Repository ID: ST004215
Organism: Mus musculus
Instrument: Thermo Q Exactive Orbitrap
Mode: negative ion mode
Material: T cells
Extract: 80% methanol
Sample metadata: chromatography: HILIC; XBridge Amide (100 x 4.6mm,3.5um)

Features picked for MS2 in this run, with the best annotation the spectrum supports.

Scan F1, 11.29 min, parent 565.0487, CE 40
78.959:999 [O3P-]  96.970:577 [H2O4P-]  111.020:95 [C4H3N2O2-]  138.980:72 [C2H4O5P-]  150.980:78 [C3H4O5P-]  158.925:175  211.001:94 [C5H8O7P-]  241.012:160 [C6H10O8P-]  272.957:142  323.029:152 [C9H12N2O9P-]
Interpretation: C15H23N2O17P2-; most likely C15H24N2O17P2 as [M-H]-. No structure assigned. Likely class: Pyrimidine nucleotides.
Possible structures for C15H24N2O17P2 [M-H]- (probability): Uridine diphosphate glucose, O=c1nc(O)ccn1C1OC(COP(=O)(O)OP(=O)(O)OC2OC(CO)C(O)C(O)C2O)C(O)C1O: 30%; O=CC(O)C(O)C(O)C(CO)OP(=O)(OCC1OC(n2ccc(=O)[nH]c2=O)C(O)C1O)OP(=O)(O)O: 12%; O=c1ccn(C2OC(COP(=O)(O)OP(=O)(O)OC3OC(C(O)CO)C(O)C3O)C(O)C2O)c(=O)[nH]1: 6%; O=c1ccn(C2OC(COP(=O)(O)OP(=O)(O)OCC3(O)OC(CO)C(O)C3O)C(O)C2O)c(=O)[nH]1: 5%; O=c1ccn(C2OC(COP(=O)(O)OP(=O)(O)OCC3OC(O)C(O)C(O)C3O)C(O)C2O)c(=O)[nH]1: 4%; none of these: 43%

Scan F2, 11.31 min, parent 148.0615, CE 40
70.030:825 [C3H4NO- (loss of C2H6O3)]  72.046:260 [C3H6NO- (loss of C2H4O3)]  86.025:161 [C3H4NO2- (loss of C2H6O2)]  88.041:180 [C3H6NO2- (loss of C2H4O2)]  100.040:92 [C4H6NO2- (loss of CH4O2)]  101.073:41  120.067:999 [C4H10NO3- (loss of CO)]  130.051:101 [C5H8NO3- (loss of H2O)]  148.062:119 [precursor]
Interpretation: Composition C5H10NO4-; not identified further.

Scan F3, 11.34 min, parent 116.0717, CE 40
72.046:23 [C3H6NO- (loss of C2H4O)]  73.029:41 [C3H5O2- (loss of C2H5N)]  74.025:44 [C2H4NO2- (loss of C3H6)]  109.882:24  116.072:999 [precursor]
Interpretation: Composition C5H10NO2-; not identified further.

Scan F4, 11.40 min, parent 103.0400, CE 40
57.034:999 [C3H5O- (loss of CH2O2)]  59.014:635 [C2H3O2- (loss of C2H4O)]  60.987:53  72.009:137  73.030:416 [C3H5O2- (loss of CH2O)]  74.025:140  77.973:58  85.030:511 [C4H5O2- (loss of H2O)]  101.024:215  103.040:734 [precursor]
Interpretation: Composition C4H7O3-; not identified further.

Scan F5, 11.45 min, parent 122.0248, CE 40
55.982:29  63.978:28  71.927:36  78.035:999 [C5H4N- (loss of CO2)]  94.030:42 [C5H4NO- (loss of CO)]  122.025:338 [precursor]
Interpretation: C6H4NO2-; most likely C6H5NO2 as [M-H]-. No structure assigned.
Possible structures for C6H5NO2 [M-H]- (probability): nicotinic acid, O=C(O)c1cccnc1: 30%; Isonicotinic acid, O=C(O)c1ccncc1: 9%; none of these: 61%

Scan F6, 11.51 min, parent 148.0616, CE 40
60.044:32  70.030:827 [C3H4NO- (loss of C2H6O3)]  72.045:203 [C3H6NO- (loss of C2H4O3)]  86.025:129 [C3H4NO2- (loss of C2H6O2)]  88.041:157 [C3H6NO2- (loss of C2H4O2)]  100.040:136 [C4H6NO2- (loss of CH4O2)]  120.067:999 [C4H10NO3- (loss of CO)]  130.052:112 [C5H8NO3- (loss of H2O)]  148.062:92 [precursor]
Interpretation: Composition C5H10NO4-; not identified further.

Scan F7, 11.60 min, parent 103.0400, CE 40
57.034:999 [C3H5O- (loss of CH2O2)]  59.014:649 [C2H3O2- (loss of C2H4O)]  65.058:53  72.009:116  73.030:352 [C3H5O2- (loss of CH2O)]  74.025:141  85.030:487 [C4H5O2- (loss of H2O)]  101.024:189  103.040:507 [precursor]
Interpretation: Composition C4H7O3-; not identified further.

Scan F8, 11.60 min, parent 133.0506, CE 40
57.954:135  59.014:835 [C2H3O2- (loss of C3H6O2)]  71.014:708 [C3H3O2- (loss of C2H6O2)]  73.900:137  87.009:349 [C3H3O3- (loss of C2H6O)]  115.004:616  126.912:155  133.051:999 [precursor]
Interpretation: Composition C5H9O4-; not identified further.
